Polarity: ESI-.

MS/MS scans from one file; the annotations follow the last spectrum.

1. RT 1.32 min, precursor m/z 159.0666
57.0340/39 [C3H5O-]  58.0374/9  59.0133/27 [C2H3O2-]  69.0341/8 [C4H5O-]  71.0135/37 [C3H3O2-]  71.0499/64 [C4H7O-]  73.0292/17 [C3H5O2-]  85.0294/18 [C4H5O2-]  87.0450/46 [C4H7O2-]  95.0504/13 [C6H7O-]  96.0536/18  97.0296/29 [C5H5O2-]  97.0660/73 [C6H9O-]  102.9888/10  115.0404/12 [C5H7O3-]  115.0768/22 [C6H11O2-]  123.0456/21 [C7H7O2-]  130.9841/13  141.0562/34 [C7H9O3-]  159.0667/100 [C7H11O4- precursor]
2. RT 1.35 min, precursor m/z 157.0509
57.0340/63 [C3H5O-]  59.0133/25 [C2H3O2-]  69.0342/10 [C4H5O-]  85.0294/9 [C4H5O2-]  85.0657/5 [C5H9O-]  87.0087/6 [C3H3O3-]  95.0503/100 [C6H7O-]  96.0537/8  98.0375/11  113.0612/25 [C6H9O2-]  139.0405/9 [C7H7O3-]  157.0509/9 [C7H9O4- precursor]
3. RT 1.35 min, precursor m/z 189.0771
59.0133/34 [C2H3O2-]  97.0296/8 [C5H5O2-]  97.0660/8 [C6H9O-]  109.0662/7 [C7H9O-]  115.0404/100 [C5H7O3-]  116.0437/6  120.0458/4  127.0768/12 [C7H11O2-]  159.0666/7 [C7H11O4-]  171.0666/9 [C8H11O4-]  189.0771/18 [C8H13O5- precursor]
4. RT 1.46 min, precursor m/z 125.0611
66.0339/10  69.0342/24 [C4H5O-]  81.0344/51 [C5H5O-]  83.0500/28 [C5H7O-]  95.0503/47 [C6H7O-]  97.0660/58 [C6H9O-]  107.0506/41 [C7H7O-]  109.0301/13 [C6H5O2-]  110.0378/22 [C6H6O2-•]  125.0612/100
5. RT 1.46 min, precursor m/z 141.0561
97.0660/100 [C6H9O-]  98.0694/6
6. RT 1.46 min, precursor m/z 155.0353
69.0342/8 [C4H5O-]  83.0501/6 [C5H7O-]  85.0294/10 [C4H5O2-]  95.0140/8 [C5H3O2-]  95.0503/7  97.0296/100 [C5H5O2-]  97.0660/5  111.0455/8 [C6H7O2-]  122.0377/4  137.0248/9 [C7H5O3-]  155.0354/30 [C7H7O4- precursor]
7. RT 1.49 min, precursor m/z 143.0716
59.0133/12 [C2H3O2-]  66.0338/16  66.0404/5  81.0708/14 [C6H9-]  95.0503/10 [C6H7O-]  97.0660/28 [C6H9O-]  99.0453/31 [C5H7O2-]  99.0817/47 [C6H11O-]  115.0404/14 [C5H7O3-]  121.0714/5  125.0611/20  143.0718/100 [C7H11O3- precursor]
8. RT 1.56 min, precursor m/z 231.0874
57.0340/7 [C3H5O-]  59.0133/5 [C2H3O2-]  72.9928/6 [C2HO3-]  85.0294/11 [C4H5O2-]  87.0087/4 [C3H3O3-]  95.0503/97 [C6H7O-]  96.0537/5  113.0612/33 [C6H9O2-]  139.0405/9 [C7H7O3-]  139.0769/22 [C8H11O2-]  157.0509/100 [C7H9O4-]  158.0543/7  169.0873/4 [C9H13O3-]  213.0772/15 [C10H13O5-]  231.0876/45 [C10H15O6- precursor]
9. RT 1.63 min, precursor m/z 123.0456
81.0343/15 [C5H5O-]  95.0503/11 [C6H7O-]  108.0220/21 [C6H4O2-•]  123.0456/100 [C7H7O2- precursor]
10. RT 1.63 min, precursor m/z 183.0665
59.0133/25 [C2H3O2-]  69.0342/6 [C4H5O-]  83.0500/8 [C5H7O-]  85.0294/6 [C4H5O2-]  93.0346/12 [C6H5O-]  95.0503/7 [C6H7O-]  97.0296/12 [C5H5O2-]  97.0660/6 [C6H9O-]  109.0298/4 [C6H5O2-]  109.0662/54 [C7H9O-]  111.0455/6 [C6H7O2-]  111.0819/20 [C7H11O-]  121.0663/99 [C8H9O-]  122.0696/8  123.0456/43 [C7H7O2-]  125.0612/6  137.0612/7 [C8H9O2-]  139.0769/80 [C8H11O2-]  140.0802/8  165.0561/6 [C9H9O3-]  183.0665/100 [C9H11O4- precursor]
11. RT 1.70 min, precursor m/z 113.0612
57.0340/18 [C3H5O-]  68.9954/62  69.0342/88 [C4H5O-]  83.0501/23 [C5H7O-]  95.0503/100 [C6H7O-]  98.0374/54  113.0613/17 [C6H9O2- precursor]
12. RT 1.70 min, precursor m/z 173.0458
57.0340/12 [C3H5O-]  59.0133/14 [C2H3O2-]  66.0330/6  71.0135/17 [C3H3O2-]  73.0292/11 [C3H5O2-]  81.0344/7 [C5H5O-]  83.0501/13 [C5H7O-]  85.0293/20 [C4H5O2-]  85.0658/79 [C5H9O-]  99.0454/16 [C5H7O2-]  110.0696/6  111.0455/100 [C6H7O2-]  125.0611/18  129.0562/87 [C6H9O3-]  137.0248/27 [C7H5O3-]  155.0354/28 [C7H7O4-]  173.0458/38 [C7H9O5- precursor]
13. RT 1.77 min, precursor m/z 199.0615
57.0340/15 [C3H5O-]  59.0133/14 [C2H3O2-]  69.0342/6 [C4H5O-]  71.0135/20 [C3H3O2-]  73.0292/27 [C3H5O2-]  83.0501/15 [C5H7O-]  85.0294/8 [C4H5O2-]  87.0087/6 [C3H3O3-]  93.0710/4 [C7H9-]  95.0503/54 [C6H7O-]  97.0297/5 [C5H5O2-]  97.0660/7 [C6H9O-]  98.9568/7  99.0454/7 [C5H7O2-]  107.0506/39 [C7H7O-]  109.0663/11 [C7H9O-]  111.0456/7 [C6H7O2-]  111.0819/100 [C7H11O-]  112.0853/5  113.0612/8 [C6H9O2-]  114.9520/5  115.0404/10 [C5H7O3-]  122.0378/14 [C7H6O2-•]  125.0612/58  126.0647/5  127.0405/7 [C6H7O3-]  137.0612/44 [C8H9O2-]  138.0646/4  142.9469/8  155.0718/17 [C8H11O3-]  157.0510/6 [C7H9O4-]  162.8395/9  164.8364/8  181.0511/6 [C9H9O4-]  199.0615/21 [C9H11O5- precursor]
14. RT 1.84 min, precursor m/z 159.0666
59.0133/100 [C2H3O2-]  97.0660/12 [C6H9O-]  99.0453/6 [C5H7O2-]  159.0666/11 [C7H11O4- precursor]
15. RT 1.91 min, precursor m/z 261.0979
75.0085/6 [C2H3O3-]  135.0820/4 [C9H11O-]  171.1032/4 [C9H15O3-]  197.0823/5 [C10H13O4-]  215.0927/100 [C10H15O5-]  216.0961/6
16. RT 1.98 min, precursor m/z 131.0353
87.0451/100 [C4H7O2-]  88.0485/4  113.0249/5 [C5H5O3-]  131.0354/19 [C5H7O4- precursor]
17. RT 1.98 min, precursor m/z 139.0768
95.0503/100 [C6H7O-]  97.0296/34 [C5H5O2-]  97.0660/57 [C6H9O-]  111.0819/17 [C7H11O-]  121.0664/16 [C8H9O-]  124.0533/55 [C7H8O2-•]  139.0770/63 [C8H11O2- precursor]
18. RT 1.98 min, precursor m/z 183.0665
57.0340/17 [C3H5O-]  59.0133/37 [C2H3O2-]  69.0342/15 [C4H5O-]  71.0135/5 [C3H3O2-]  81.0344/13 [C5H5O-]  85.0294/21 [C4H5O2-]  95.0503/33 [C6H7O-]  97.0296/17 [C5H5O2-]  97.0660/60 [C6H9O-]  109.0663/12 [C7H9O-]  113.0248/10 [C5H5O3-]  121.0663/66 [C8H9O-]  122.0698/4  123.0456/47 [C7H7O2-]  124.0533/49 [C7H8O2-•]  125.0247/6 [C6H5O3-]  137.0612/5 [C8H9O2-]  139.0769/100 [C8H11O2-]  140.0804/7  165.0560/7 [C9H9O3-]  183.0666/52 [C9H11O4- precursor]

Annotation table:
1 (159.0666): Ion formula C7H11O4-; adduct and structure open. (p = 1.00)
2 (157.0509): Ion formula C7H9O4-; adduct and structure open.
3 (189.0771): Ion formula C8H13O5-; adduct and structure open. (p = 0.98)
4 (125.0611): Likely formula C7H10O2 ([M-H]-, ion C7H9O2-). (p = 0.97).
Possible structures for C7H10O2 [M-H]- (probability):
- 3,4-Dimethyl-1,2-cyclopentanedione, CC1CC(=O)C(=O)C1C 0.07
- 3-(hydroxymethyl)-2-methylcyclopent-2-en-1-one, CC1=C(CO)CCC1=O 0.06
- CCC1=C(O)C(=O)CC1 0.04
- 2-(hydroxymethylidene)-5-methylcyclopentan-1-one, CC1CCC(=CO)C1=O 0.04
- 2-(Hydroxymethyl)-3-methylcyclopent-2-en-1-one, CC1=C(CO)C(=O)CC1 0.04
- not listed 0.75
5 (141.0561): Ion formula C7H9O3-; adduct and structure open.
6 (155.0353): Ion formula C7H7O4-; adduct and structure open.
Possible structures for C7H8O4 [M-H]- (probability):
- Epoxydon, O=C1C(CO)=CC(O)C2OC12 0.19
- 1,4-dioxaspiro[4.4]nonane-3,8-dione, O=C1CCC2(C1)OCC(=O)O2 0.07
- not listed 0.74
7 (143.0716): Ion formula C7H11O3-; adduct and structure open.
8 (231.0874): Ion formula C10H15O6-; adduct and structure open.
9 (123.0456): Likely formula C7H8O2 ([M-H]-, ion C7H7O2-). (p = 0.96).
Possible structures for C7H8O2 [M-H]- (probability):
- Methylhydroquinone, Cc1cc(O)ccc1O 0.07
- 3-ethylcyclopent-3-ene-1,2-dione, CCC1=CCC(=O)C1=O 0.04
- 4-Methoxyphenol, COc1ccc(O)cc1 0.03
- not listed 0.86
10 (183.0665): Ion formula C9H11O4-; adduct and structure open. (p = 0.99)
11 (113.0612): Likely formula C6H10O2 ([M-H]-, ion C6H9O2-). Class: Organooxygen compounds.
Possible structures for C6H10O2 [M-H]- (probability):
- 2-hydroxy-2,3,3-trimethylcyclopropan-1-one, CC1(C)C(=O)C1(C)O 0.10
- Hexane-2,5-dione, CC(=O)CCC(C)=O 0.05
- 1,3-dimethylcyclobut-2-ene-1,2-diol, CC1=C(O)C(C)(O)C1 0.05
- 3-hydroxy-3-methylpent-4-en-2-one, C=CC(C)(O)C(C)=O 0.04
- 2-hydroxyhex-5-en-3-one, C=CCC(=O)C(C)O (in silico) 0.04
- not listed 0.72
12 (173.0458): Likely formula C7H10O5 ([M-H]-, ion C7H9O5-).
Possible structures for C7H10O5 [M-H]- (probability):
- 4-oxoheptanedioic acid, O=C(O)CCC(=O)CCC(=O)O 0.34
- 2-Oxoheptanedioic acid, O=C(O)CCCCC(=O)C(=O)O 0.09
- O=CC(CCC(=O)O)CC(=O)O (in silico) 0.07
- 2-(3-oxopropyl)butanedioic acid, O=CCCC(CC(=O)O)C(=O)O 0.03
- not listed 0.47
13 (199.0615): Ion formula C9H11O5-; adduct and structure open.
14 (159.0666): Ion formula C7H11O4-; adduct and structure open.
15 (261.0979): Ion formula C11H17O7-; adduct and structure open. (p = 1.00)
16 (131.0353): Ion formula C5H7O4-; adduct and structure open. Class: Fatty Acyls. (p = 1.00)
17 (139.0768): Likely formula C8H12O2 ([M-H]-, ion C8H11O2-). Class: Organooxygen compounds.
18 (183.0665): Ion formula C9H11O4-; adduct and structure open.
